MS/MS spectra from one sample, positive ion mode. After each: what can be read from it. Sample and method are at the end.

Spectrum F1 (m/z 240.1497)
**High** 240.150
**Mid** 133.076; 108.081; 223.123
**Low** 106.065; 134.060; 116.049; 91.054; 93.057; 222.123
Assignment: Level 2: Ditolylguanidine | C15H17N3 | [M+H]+ | Cc1ccccc1NC(=N)Nc1ccccc1C A positional isomer or stereoisomer could give the same spectrum. Compound class: Benzene and substituted derivatives. Eluted at 5.1 min.
Peak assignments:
- 240.150 = precursor
- 223.123 = C15H15N2+ loss of NH3
- 133.076 = C8H9N2+ (*C(=N)Nc1ccccc1C)
- 116.049 = C8H6N+ loss of C7H12N2
- 108.081 = C7H10N+ (*Nc1ccccc1C)
- 106.065 = C7H8N+ (*Nc1ccccc1C)
- 91.054 = C7H7+ (*c1ccccc1C)

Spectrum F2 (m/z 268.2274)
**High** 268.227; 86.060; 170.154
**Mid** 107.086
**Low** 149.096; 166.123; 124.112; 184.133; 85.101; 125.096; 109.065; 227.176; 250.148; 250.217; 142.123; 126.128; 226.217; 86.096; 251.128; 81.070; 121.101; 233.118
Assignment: The ion is C16H30NO2+. (p = 0.98). Eluted at 5.1 min.
Peak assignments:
- 268.227 = precursor
- 250.217 = C16H28NO+ loss of H2O
- 226.217 = C14H28NO+ loss of C2H2O
- 184.133 = C10H18NO2+ loss of C6H12
- 170.154 = C10H20NO+ loss of C6H10O
- 166.123 = C10H16NO+ loss of C6H14O
- 142.123 = C8H16NO+ loss of C8H14O
- 126.128 = C8H16N+ loss of C8H14O2
- 125.096 = C8H13O+ loss of C8H17NO
- 124.112 = C8H14N+ loss of C8H16O2
- 109.065 = C7H9O+ loss of C9H21NO
- 107.086 = C8H11+ loss of C8H19NO2
- 86.096 = C5H12N+ loss of C11H18O2
- 86.060 = C4H8NO+ loss of C12H22O
- 85.101 = C6H13+ loss of C10H17NO2
- 81.070 = C6H9+ loss of C10H21NO2

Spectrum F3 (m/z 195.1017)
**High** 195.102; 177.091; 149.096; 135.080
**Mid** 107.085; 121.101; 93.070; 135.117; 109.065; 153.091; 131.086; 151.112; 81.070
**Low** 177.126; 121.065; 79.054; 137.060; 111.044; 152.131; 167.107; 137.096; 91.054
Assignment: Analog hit: Terrecyclic Acid | C=C1C(=O)CC2C3CCC(C(=O)O)C12CC3(C)C | [M+H]+ | delta -54.0470 | -C4H6. Formula C11H14O3, [M+H]+. The formula is firmer than the structure. Eluted at 5.1 min.
Peak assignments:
- 195.102 = precursor
- 177.091 = C11H13O2+ loss of H2O
- 167.107 = C10H15O2+ loss of CO
- 153.091 = C9H13O2+ loss of C2H2O
- 149.096 = C10H13O+ loss of CH2O2
- 135.080 = C9H11O+ loss of C2H4O2
- 131.086 = C10H11+ loss of CH2O2 + H2O
- 121.065 = C8H9O+ loss of C3H6O2
- 111.044 = C6H7O2+ loss of C5H8O
- 109.065 = C7H9O+ loss of C4H6O2
- 107.085 = C8H11+ loss of C3H4O3
- 93.070 = C7H9+ loss of C4H6O3
- 91.054 = C7H7+ loss of C4H8O3
- 81.070 = C6H9+ loss of C5H6O3
- 79.054 = C6H7+ loss of C5H8O3

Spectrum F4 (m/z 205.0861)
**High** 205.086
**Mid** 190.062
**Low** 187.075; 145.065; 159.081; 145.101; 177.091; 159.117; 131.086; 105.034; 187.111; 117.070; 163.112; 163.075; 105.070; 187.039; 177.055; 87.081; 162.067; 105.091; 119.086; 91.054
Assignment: The ion is C12H13O3+. (p = 1.00). Eluted at 5.2 min.
Peak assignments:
- 205.086 = precursor
- 190.062 = C11H10O3+•
- 187.075 = C12H11O2+ loss of H2O
- 177.091 = C11H13O2+ loss of CO
- 177.055 = C10H9O3+ loss of C2H4
- 163.075 = C10H11O2+ loss of C2H2O
- 162.067 = C10H10O2+•
- 159.081 = C11H11O+ loss of CH2O2
- 145.065 = C10H9O+ loss of C2H4O2
- 131.086 = C10H11+ loss of C2H2O3
- 119.086 = C9H11+ loss of C3H2O3
- 117.070 = C9H9+ loss of C3H4O3
- 105.070 = C8H9+ loss of C4H4O3
- 105.034 = C7H5O+ loss of C5H8O2
- 91.054 = C7H7+ loss of C5H6O3

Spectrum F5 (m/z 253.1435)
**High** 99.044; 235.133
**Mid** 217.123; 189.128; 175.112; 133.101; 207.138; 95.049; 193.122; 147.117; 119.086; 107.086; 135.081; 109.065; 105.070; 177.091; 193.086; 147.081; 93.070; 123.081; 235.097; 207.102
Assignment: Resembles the [M+H-H2O]+ spectrum of artemisinin (CC1CCC2C(C)C(=O)OC3OC4(C)CCC1C32OO4, m/z 265.1434); the precursor differs by -C. Ion formula C14H21O4+. Treat the relationship as a lead only. Eluted at 5.3 min.
Peak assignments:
- 235.133 = C14H19O3+ loss of H2O
- 217.123 = C14H17O2+ loss of 2 H2O
- 207.138 = C13H19O2+ loss of CH2O2
- 207.102 = C12H15O3+ loss of C2H6O
- 193.122 = C12H17O2+ loss of C2H4O2
- 189.128 = C13H17O+ loss of CH2O2 + H2O
- 177.091 = C11H13O2+ loss of C3H8O2
- 175.112 = C12H15O+ loss of C2H6O3
- 147.117 = C11H15+ loss of C3H6O4
- 147.081 = C10H11O+ loss of C4H10O3
- 135.081 = C9H11O+ loss of C5H10O3
- 119.086 = C9H11+ loss of C5H10O4
- 109.065 = C7H9O+ loss of C7H12O3
- 107.086 = C8H11+ loss of C6H10O4
- 105.070 = C8H9+ loss of C6H12O4
- 99.044 = C5H7O2+ loss of C9H14O2
- 95.049 = C6H7O+ loss of C8H14O3
- 93.070 = C7H9+ loss of C7H12O4

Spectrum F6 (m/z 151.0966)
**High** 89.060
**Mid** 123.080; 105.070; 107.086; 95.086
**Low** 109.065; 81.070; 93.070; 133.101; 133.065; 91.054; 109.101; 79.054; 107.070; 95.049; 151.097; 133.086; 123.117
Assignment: The ion is C6H15O4+. Likely class: Organooxygen compounds. Possibly formed in the source. (p = 1.00). Eluted at 5.3 min.
Peak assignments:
- 151.097 = precursor
- 89.060 = C4H9O2+ loss of C2H6O2
- 79.054 = C6H7+ loss of H8O4

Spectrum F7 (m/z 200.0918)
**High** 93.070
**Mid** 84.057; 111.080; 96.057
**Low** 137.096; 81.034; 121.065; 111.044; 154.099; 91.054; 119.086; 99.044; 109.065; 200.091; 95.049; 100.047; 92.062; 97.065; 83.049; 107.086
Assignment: The ion is C9H14NO4+. (p = 1.00). Eluted at 5.2 min.
Peak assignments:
- 200.091 = precursor
- 121.065 = C8H9O+ loss of CH5NO3
- 111.080 = C7H11O+ loss of C2H3NO3
- 111.044 = C6H7O2+ loss of C3H7NO2
- 93.070 = C7H9+ loss of C2H5NO4
- 91.054 = C7H7+ loss of C2H7NO4
- 81.034 = C5H5O+ loss of C4H9NO3

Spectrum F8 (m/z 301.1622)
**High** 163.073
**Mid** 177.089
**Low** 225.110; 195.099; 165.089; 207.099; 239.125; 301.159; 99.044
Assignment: C11H21N6O4+; most likely C11H20N6O4 as [M+H]+. No structure assigned. (p = 0.93). Eluted at 5.0 min.
Peak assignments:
- 301.159 = precursor
- 239.125 = C9H15N6O2+ loss of C2H6O2
- 225.110 = C8H13N6O2+ loss of C3H8O2
- 207.099 = C8H11N6O+ loss of C3H10O3
- 195.099 = C7H11N6O+ loss of C4H10O3
- 165.089 = C6H9N6+ loss of C5H12O4
- 163.073 = C6H7N6+ loss of C5H14O4
Possible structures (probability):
- COCNc1nc(N(CO)COC)nc(N(CO)COC)n1 as [M+H-H2O]+ (18%)
- COCNc1nc(NC(C)=O)nc(N(COC)COC)n1 as [M+H]+ (7%)
- COCN(CO)c1nc(NCO)nc(N(COC)COC)n1 as [M+H-H2O]+ (6%)
- COCNc1nc(N(C)COC)nc(N(C=O)COC)n1 as [M+H]+ (4%)
- none of these (65%)

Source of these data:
Source given for the study: environmental samples
MS platform: Q Exactive
Study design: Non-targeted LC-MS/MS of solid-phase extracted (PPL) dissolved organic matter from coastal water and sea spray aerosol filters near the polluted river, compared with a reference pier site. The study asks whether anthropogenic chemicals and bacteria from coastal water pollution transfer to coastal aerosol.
Material: aerosol filter extract
Dataset: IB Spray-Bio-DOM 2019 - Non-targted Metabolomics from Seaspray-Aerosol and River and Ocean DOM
